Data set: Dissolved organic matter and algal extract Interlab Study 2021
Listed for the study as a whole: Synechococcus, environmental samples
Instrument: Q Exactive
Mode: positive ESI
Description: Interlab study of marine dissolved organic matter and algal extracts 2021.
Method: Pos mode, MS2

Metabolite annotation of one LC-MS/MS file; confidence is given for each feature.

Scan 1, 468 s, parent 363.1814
Very strong [>50%]: 243.138 [C16H19O2+] / 345.172 [C20H25O5+ (loss of H2O)] / 363.182 [C20H27O6+ (precursor)]. Strong [15-50%]: 95.086 [C7H11+] / 123.081 / 145.102 [C11H13+] / 157.102 [C12H13+] / 171.117 [C13H15+] / 173.097 [C12H13O+] / 187.113 [C13H15O+] / 199.113 [C14H15O+] / 215.107 [C14H15O2+] / 229.124 [C15H17O2+] / 243.102 [C15H15O3+] / 257.118 [C16H17O3+] / 257.154 [C17H21O2+] / 285.149 [C18H21O3+ (loss of C2H6O3)] / 299.165 [C19H23O3+ (loss of CH2O2 + H2O)] / 303.124 [C17H19O5+ (loss of C3H8O)] / 303.160 [C18H23O4+ (loss of C2H4O2)] / 317.176 [C19H25O4+ (loss of CH2O2)] / 327.160 [C20H23O4+ (loss of 2 H2O)].
Interpretation: Composition C20H27O6+; not identified further. Confidence 1.00.

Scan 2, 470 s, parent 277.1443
Very strong [>50%]: 203.107 [C13H15O2+ (loss of C3H6O2)] / 217.123 [C14H17O2+ (loss of C2H4O2)] / 277.146 [C16H21O4+ (precursor)]. Strong [15-50%]: 107.086 [C8H11+] / 119.086 [C9H11+] / 123.081 / 143.086 [C11H11+] / 145.102 [C11H13+] / 157.102 [C12H13+] / 159.118 [C12H15+] / 161.097 [C11H13O+] / 171.117 [C13H15+] / 175.076 [C11H11O2+] / 175.112 [C12H15O+] / 189.091 [C12H13O2+ (loss of C4H8O2)] / 189.128 [C13H17O+ (loss of C3H4O3)] / 199.113 [C14H15O+ (loss of C2H6O3)] / 217.086 [C13H13O3+ (loss of C3H8O)] / 231.102 [C14H15O3+ (loss of C2H6O)] / 231.139 [C15H19O2+ (loss of CH2O2)] / 245.117 [C15H17O3+ (loss of CH4O)] / 259.134 [C16H19O3+ (loss of H2O)].
Interpretation: Composition C16H21O4+; not identified further. Confidence 1.00.

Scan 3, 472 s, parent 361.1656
Very strong [>50%]: 255.139 [C17H19O2+] / 283.134 [C18H19O3+ (loss of C2H6O3)] / 301.145 [C18H21O4+ (loss of C2H4O2)] / 315.160 [C19H23O4+ (loss of CH2O2)] / 361.165 [C20H25O6+ (precursor)]. Strong [15-50%]: 81.071 [C6H9+] / 93.071 [C7H9+] / 95.086 [C7H11+] / 109.066 [C7H9O+] / 109.102 [C8H13+] / 123.081 / 135.081 [C9H11O+] / 145.101 [C11H13+] / 171.117 [C13H15+] / 173.097 [C12H13O+] / 213.128 [C15H17O+] / 227.107 [C15H15O2+] / 241.123 [C16H17O2+] / 269.118 [C17H17O3+ (loss of C3H8O3)] / 297.150 [C19H21O3+ (loss of CH2O2 + H2O)] / 329.140 [C19H21O5+ (loss of CH4O)] / 343.155 [C20H23O5+ (loss of H2O)].
Interpretation: Composition C20H25O6+; not identified further. Confidence 1.00.

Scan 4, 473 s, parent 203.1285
Very strong [>50%]: 97.102 [C7H13+] / 125.097 [C8H13O+ (loss of C2H6O3)]. Strong [15-50%]: 55.055 [C4H7+] / 83.086 [C6H11+] / 107.086 [C8H11+ (loss of C2H8O4)] / 119.086 [C9H11+ (loss of CH8O4)] / 135.081 [C9H11O+ (loss of CH8O3)] / 143.086 / 147.081 / 147.117 / 157.102 / 159.117 / 161.097 / 162.091 / 175.076 / 175.112 / 203.127 [C10H19O4+ (precursor)]. Medium [4-15%]: 67.055 [C5H7+] / 105.071 [C8H9+ (loss of C2H10O4)] / 126.056 / 133.102 / 185.096.
Interpretation: Likely formula C10H18O4 ([M+H]+, ion C10H19O4+). Confidence 0.96.
Possible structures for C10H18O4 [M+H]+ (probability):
COC(=O)CCCCCCCC(=O)O 0.18
Sebacic acid, O=C(O)CCCCCCCCC(=O)O 0.09
other 0.73

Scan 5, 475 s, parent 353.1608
Very strong [>50%]: 95.086 [C7H11+] / 107.086 [C8H11+] / 109.066 [C7H9O+] / 119.086 [C9H11+] / 123.081 / 133.102 / 135.081 [C9H11O+] / 147.081 [C10H11O+] / 159.117 [C12H15+] / 173.097 [C12H13O+] / 187.112 [C13H15O+] / 201.092 [C13H13O2+] / 215.108 [C14H15O2+] / 229.123 [C15H17O2+] / 233.117 [C14H17O3+] / 243.102 [C15H15O3+] / 257.117 [C16H17O3+ (loss of C2H8O4)] / 261.113 [C15H17O4+ (loss of C3H8O3)] / 275.129 [C16H19O4+ (loss of C2H6O3)] / 293.141 [C16H21O5+ (loss of C2H4O2)] / 335.150 [C18H23O6+ (loss of H2O)] / 353.161 [C18H25O7+ (precursor)].
Interpretation: Likely formula C18H24O7 ([M+H]+, ion C18H25O7+). Confidence 0.86.

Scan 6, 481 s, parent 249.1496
Very strong [>50%]: 249.149 [C15H21O3+ (precursor)]. Strong [15-50%]: 93.071 [C7H9+] / 97.066 [C6H9O+] / 105.071 [C8H9+] / 107.086 [C8H11+] / 119.086 [C9H11+] / 133.102 / 145.102 [C11H13+] / 147.081 [C10H11O+] / 161.096 [C11H13O+ (loss of C4H8O2)] / 175.076 [C11H11O2+ (loss of C4H10O)] / 175.112 [C12H15O+ (loss of C3H6O2)] / 189.091 [C12H13O2+ (loss of C3H8O)] / 189.128 [C13H17O+ (loss of C2H4O2)] / 190.123 / 203.107 [C13H15O2+ (loss of C2H6O)] / 203.144 [C14H19O+ (loss of CH2O2)] / 207.139 [C13H19O2+ (loss of C2H2O)] / 217.086 / 218.082 / 231.101 / 231.138 [C15H19O2+ (loss of H2O)].
Interpretation: Composition C15H21O3+; not identified further. Confidence 1.00.

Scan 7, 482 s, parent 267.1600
Very strong [>50%]: 207.138 [C13H19O2+ (loss of C2H4O2)] / 249.149 [C15H21O3+ (loss of H2O)]. Strong [15-50%]: 57.071 [C4H9+] / 109.066 [C7H9O+] / 109.102 [C8H13+] / 111.045 [C6H7O2+] / 119.086 [C9H11+] / 121.102 / 123.081 / 133.102 / 147.081 [C10H11O+] / 151.076 [C9H11O2+] / 161.097 [C11H13O+] / 165.092 [C10H13O2+] / 189.092 [C12H13O2+ (loss of C3H10O2)] / 189.128 [C13H17O+ (loss of C2H6O3)] / 193.087 [C11H13O3+ (loss of C4H10O)] / 207.101 [C12H15O3+ (loss of C3H8O)] / 209.117 [C12H17O3+ (loss of C3H6O)] / 267.162 [C15H23O4+ (precursor)]. Medium [4-15%]: 105.071 [C8H9+] / 107.086 [C8H11+].
Interpretation: Composition C15H23O4+; not identified further. Confidence 1.00.

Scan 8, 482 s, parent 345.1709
Very strong [>50%]: 345.171 [C20H25O5+ (precursor)]. Strong [15-50%]: 81.071 [C6H9+] / 93.071 [C7H9+] / 95.086 [C7H11+] / 107.086 [C8H11+] / 109.066 [C7H9O+] / 119.086 [C9H11+] / 121.102 / 123.081 / 171.117 [C13H15+] / 211.113 [C15H15O+] / 225.129 [C16H17O+] / 239.108 [C16H15O2+] / 239.145 [C17H19O+] / 241.236 / 243.138 [C16H19O2+] / 257.155 [C17H21O2+ (loss of C3H4O3)] / 267.140 [C18H19O2+ (loss of C2H6O3)] / 285.114 [C17H17O4+ (loss of C3H8O)] / 285.150 [C18H21O3+ (loss of C2H4O2)] / 299.166 [C19H23O3+ (loss of CH2O2)] / 327.161 [C20H23O4+ (loss of H2O)].
Interpretation: Composition C20H25O5+; not identified further. Confidence 1.00.

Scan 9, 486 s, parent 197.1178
Very strong [>50%]: 137.096 [C9H13O+ (loss of C2H4O2)]. Strong [15-50%]: 91.055 [C7H7+] / 93.071 [C7H9+] / 95.086 [C7H11+] / 105.071 [C8H9+ (loss of C3H8O3)] / 109.065 [C7H9O+ (loss of C4H8O2)] / 109.102 [C8H13+ (loss of C3H4O3)] / 119.086 [C9H11+ (loss of C2H6O3)] / 123.081 / 133.102 / 137.060 [C8H9O2+ (loss of C3H8O)] / 151.112 [C10H15O+ (loss of CH2O2)] / 165.091 [C10H13O2+ (loss of CH4O)] / 179.107 [C11H15O2+ (loss of H2O)] / 197.118 [C11H17O3+ (precursor)]. Medium [4-15%]: 55.019 [C3H3O+] / 81.071 [C6H9+] / 95.050 [C6H7O+] / 101.024 / 107.086 [C8H11+ (loss of C3H6O3)] / 147.081 [C10H11O+ (loss of CH6O2)] / 161.097 [C11H13O+ (loss of 2 H2O)].
Interpretation: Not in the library, but it fragments like Methyl jasmonate (CCC=CCC1C(=O)CCC1CC(=O)OC) offset by -28.0313 = -C2H4. Ion C11H17O3+, neutral C11H16O3. Treat the relationship as a lead only.

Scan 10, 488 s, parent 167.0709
Very strong [>50%]: 139.076 [C8H11O2+ (loss of CO)]. Strong [15-50%]: 55.019 [C3H3O+] / 111.081 [C7H11O+ (loss of C2O2)] / 167.071 [C9H11O3+ (precursor)]. Medium [4-15%]: 79.055 [C6H7+ (loss of C3H4O3)] / 81.034 [C5H5O+ (loss of C4H6O2)] / 83.087 [C6H11+ (loss of C3O3)] / 93.071 [C7H9+ (loss of C2H2O3)] / 95.050 [C6H7O+ (loss of C3H4O2)] / 107.086 / 111.045 [C6H7O2+ (loss of C3H4O)] / 121.065 [C8H9O+ (loss of CH2O2)] / 140.079 / 149.060 [C9H9O2+ (loss of H2O)]. Weak [<4%]: 55.055 / 67.055 / 91.055 / 97.066 / 121.102 / 125.060 / 129.055 / 149.096.
Interpretation: Composition C9H11O3+; not identified further. Confidence 1.00.

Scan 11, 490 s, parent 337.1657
Very strong [>50%]: 59.050 [C3H7O+] / 69.071 [C5H9+] / 95.086 [C7H11+] / 107.086 [C8H11+] / 119.086 [C9H11+] / 135.081 [C9H11O+] / 145.102 [C11H13+] / 161.097 [C11H13O+] / 171.117 [C13H15+] / 173.097 [C12H13O+] / 187.113 [C13H15O+] / 199.113 [C14H15O+] / 203.107 [C13H15O2+] / 217.087 [C13H13O3+] / 217.123 [C14H17O2+] / 231.102 [C14H15O3+] / 231.138 [C15H19O2+] / 245.117 [C15H17O3+ (loss of C3H8O3)] / 259.133 [C16H19O3+ (loss of C2H6O3)] / 277.143 [C16H21O4+ (loss of C2H4O2)] / 319.155 [C18H23O5+ (loss of H2O)] / 337.165 [C18H25O6+ (precursor)].
Interpretation: Likely formula C18H24O6 ([M+H]+, ion C18H25O6+). Confidence 0.91.

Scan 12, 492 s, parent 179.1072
Very strong [>50%]: 119.086 [C9H11+ (loss of C2H4O2)] / 133.102 / 137.096 [C9H13O+ (loss of C2H2O)] / 161.097 [C11H13O+ (loss of H2O)] / 179.107 [C11H15O2+ (precursor)]. Strong [15-50%]: 67.055 [C5H7+] / 81.071 [C6H9+ (loss of C5H6O2)] / 91.055 [C7H7+ (loss of C4H8O2)] / 93.071 [C7H9+ (loss of C4H6O2)] / 95.050 [C6H7O+ (loss of C5H8O)] / 95.086 [C7H11+ (loss of C4H4O2)] / 105.071 [C8H9+ (loss of C3H6O2)] / 107.086 [C8H11+ (loss of C3H4O2)] / 109.066 [C7H9O+ (loss of C4H6O)] / 121.065 [C8H9O+ (loss of C3H6O)] / 137.060 [C8H9O2+ (loss of C3H6)] / 151.112 [C10H15O+ (loss of CO)]. Medium [4-15%]: 109.102 [C8H13+ (loss of C3H2O2)] / 121.102 / 123.081 / 151.076 [C9H11O2+ (loss of C2H4)] / 161.133.
Interpretation: Composition C11H15O2+; not identified further. Confidence 1.00.

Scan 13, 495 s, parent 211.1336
Very strong [>50%]: 95.050 [C6H7O+] / 133.102 / 151.112 [C10H15O+ (loss of C2H4O2)] / 161.097 [C11H13O+ (loss of CH6O2)] / 179.107 [C11H15O2+ (loss of CH4O)]. Strong [15-50%]: 81.071 [C6H9+] / 91.055 [C7H7+] / 93.071 [C7H9+] / 95.086 [C7H11+] / 105.071 [C8H9+] / 107.086 [C8H11+] / 109.066 [C7H9O+] / 109.102 [C8H13+] / 119.086 [C9H11+ (loss of C3H8O3)] / 123.081 / 135.081 [C9H11O+ (loss of C3H8O2)] / 137.060 [C8H9O2+ (loss of C4H10O)] / 137.097 [C9H13O+ (loss of C3H6O2)] / 151.076 [C9H11O2+ (loss of C3H8O)] / 179.071 / 193.123 [C12H17O2+ (loss of H2O)] / 211.134 [C12H19O3+ (precursor)].
Interpretation: Composition C12H19O3+; not identified further. Confidence 1.00.

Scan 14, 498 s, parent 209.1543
Very strong [>50%]: 109.102 [C8H13+]. Strong [15-50%]: 93.071 [C7H9+] / 107.086 [C8H11+] / 121.102 / 135.081 [C9H11O+ (loss of C4H10O)] / 149.097 [C10H13O+ (loss of C3H8O)] / 149.133 [C11H17+ (loss of C2H4O2)] / 191.144 [C13H19O+ (loss of H2O)] / 209.155 [C13H21O2+ (precursor)]. Medium [4-15%]: 67.055 [C5H7+] / 69.071 [C5H9+] / 81.071 [C6H9+] / 95.086 [C7H11+] / 121.065 [C8H9O+ (loss of C5H12O)] / 131.086 [C10H11+ (loss of C3H10O2)] / 133.102 / 135.117 [C10H15+ (loss of C3H6O2)] / 149.060 / 151.112 [C10H15O+ (loss of C3H6O)] / 163.112 [C11H15O+ (loss of C2H6O)] / 173.133 [C13H17+ (loss of 2 H2O)] / 191.107.
Interpretation: Composition C13H21O2+; not identified further. Confidence 1.00.

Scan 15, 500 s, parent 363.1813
Very strong [>50%]: 345.170 [C20H25O5+ (loss of H2O)] / 363.182 [C20H27O6+ (precursor)]. Strong [15-50%]: 81.071 [C6H9+] / 107.087 [C8H11+] / 109.066 [C7H9O+] / 119.086 [C9H11+] / 123.081 / 157.102 [C12H13+] / 173.097 [C12H13O+] / 187.112 [C13H15O+] / 197.133 [C15H17+] / 229.124 [C15H17O2+] / 243.102 [C15H15O3+] / 243.139 [C16H19O2+] / 257.155 [C17H21O2+] / 271.133 [C17H19O3+ (loss of C3H8O3)] / 285.150 [C18H21O3+ (loss of C2H6O3)] / 299.165 [C19H23O3+ (loss of CH2O2 + H2O)] / 303.124 [C17H19O5+ (loss of C3H8O)] / 303.161 [C18H23O4+ (loss of C2H4O2)] / 317.177 [C19H25O4+ (loss of CH2O2)] / 331.155 [C19H23O5+ (loss of CH4O)].
Interpretation: Likely formula C20H26O6 ([M+H]+, ion C20H27O6+). Confidence 0.91.

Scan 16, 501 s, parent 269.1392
Very strong [>50%]: 149.097 [C10H13O+] / 163.076 [C10H11O2+] / 177.091 [C11H13O2+ (loss of C3H8O3)] / 195.102 [C11H15O3+ (loss of C3H6O2)] / 209.117 / 237.113 [C13H17O4+ (loss of CH4O)]. Strong [15-50%]: 81.071 [C6H9+] / 93.071 [C7H9+] / 95.086 [C7H11+] / 107.086 [C8H11+] / 109.066 [C7H9O+] / 109.102 [C8H13+] / 121.065 [C8H9O+] / 121.102 / 123.081 / 131.086 [C10H11+] / 135.081 [C9H11O+] / 163.113 [C11H15O+] / 167.107 [C10H15O2+] / 191.107 [C12H15O2+ (loss of C2H6O3)] / 193.087 [C11H13O3+ (loss of C3H8O2)] / 205.086 [C12H13O3+ (loss of C2H8O2)].
Interpretation: Likely formula C14H20O5 ([M+H]+, ion C14H21O5+). Confidence 0.93.

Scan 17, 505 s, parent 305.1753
Very strong [>50%]: 245.117 [C15H17O3+ (loss of C3H8O)] / 287.165 [C18H23O3+ (loss of H2O)] / 305.176 [C18H25O4+ (precursor)]. Strong [15-50%]: 93.071 [C7H9+] / 95.086 [C7H11+] / 107.086 [C8H11+] / 119.086 [C9H11+] / 133.102 / 145.102 [C11H13+] / 157.102 [C12H13+] / 159.117 [C12H15+] / 161.096 [C11H13O+] / 171.117 [C13H15+] / 185.097 [C13H13O+] / 185.133 [C14H17+] / 199.112 [C14H15O+] / 203.108 [C13H15O2+] / 217.123 [C14H17O2+ (loss of C4H8O2)] / 227.108 [C15H15O2+ (loss of C3H10O2)] / 231.102 [C14H15O3+ (loss of C4H10O)] / 245.155 [C16H21O2+ (loss of C2H4O2)] / 259.133 [C16H19O3+ (loss of C2H6O)].
Interpretation: Composition C18H25O4+; not identified further. Confidence 1.00.

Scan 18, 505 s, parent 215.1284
Very strong [>50%]: 109.102 [C8H13+] / 137.097 [C9H13O+ (loss of C2H6O3)] / 165.092 [C10H13O2+ (loss of CH6O2)]. Strong [15-50%]: 95.086 [C7H11+] / 113.060 [C6H9O2+] / 119.086 [C9H11+ (loss of C2H8O4)] / 123.081 / 169.123 [C10H17O2+ (loss of CH2O2)] / 173.097 / 187.112 / 197.117 [C11H17O3+ (loss of H2O)]. Medium [4-15%]: 67.055 [C5H7+] / 81.071 [C6H9+] / 95.050 [C6H7O+] / 121.029 / 138.100 / 155.086 / 155.107 [C9H15O2+ (loss of C2H4O2)] / 159.117 / 169.101 / 183.102 [C10H15O3+ (loss of CH4O)] / 187.076.
Interpretation: Likely formula C11H18O4 ([M+H]+, ion C11H19O4+). Confidence 0.94.

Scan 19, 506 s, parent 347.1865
Very strong [>50%]: 91.055 [C7H7+] / 347.186 [C20H27O5+ (precursor)]. Strong [15-50%]: 69.034 [C4H5O+] / 81.071 [C6H9+] / 119.086 [C9H11+] / 135.081 [C9H11O+] / 145.101 [C11H13+] / 157.102 [C12H13+] / 171.117 [C13H15+] / 185.097 [C13H13O+] / 199.113 [C14H15O+] / 213.128 [C15H17O+] / 227.108 [C15H15O2+] / 241.123 [C16H17O2+] / 269.120 [C17H17O3+ (loss of C3H10O2)] / 269.154 [C18H21O2+ (loss of C2H6O3)] / 283.170 [C19H23O2+ (loss of CH2O2 + H2O)] / 287.129 [C17H19O4+ (loss of C3H8O)] / 287.165 [C18H23O3+ (loss of C2H4O2)] / 301.181 [C19H25O3+ (loss of CH2O2)] / 315.161 [C19H23O4+ (loss of CH4O)] / 329.176 [C20H25O4+ (loss of H2O)].
Interpretation: Composition C20H27O5+; not identified further. Confidence 0.99.

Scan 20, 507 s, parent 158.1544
Very strong [>50%]: 158.154 [C9H20NO+ (precursor)]. Strong [15-50%]: 88.077 [C4H10NO+ (loss of C5H10)]. Medium [4-15%]: 57.071 [C4H9+] / 74.061 [C3H8NO+ (loss of C6H12)] / 102.092 [C5H12NO+ (loss of C4H8)] / 131.086. Weak [<4%]: 55.055 [C4H7+] / 67.055 [C5H7+ (loss of C4H13NO)] / 69.071 [C5H9+ (loss of C4H11NO)] / 71.050 [C4H7O+ (loss of C5H13N)] / 71.087 [C5H11+ (loss of C4H9NO)] / 81.071 [C6H9+ (loss of C3H11NO)] / 91.055 / 95.086 [C7H11+ (loss of C2H9NO)] / 97.066 / 97.102 [C7H13+ (loss of C2H7NO)] / 99.045 / 100.076 / 116.108 [C6H14NO+ (loss of C3H6)] / 117.070 / 142.078 / 144.094.
Interpretation: Composition C9H20NO+; not identified further. Confidence 1.00.
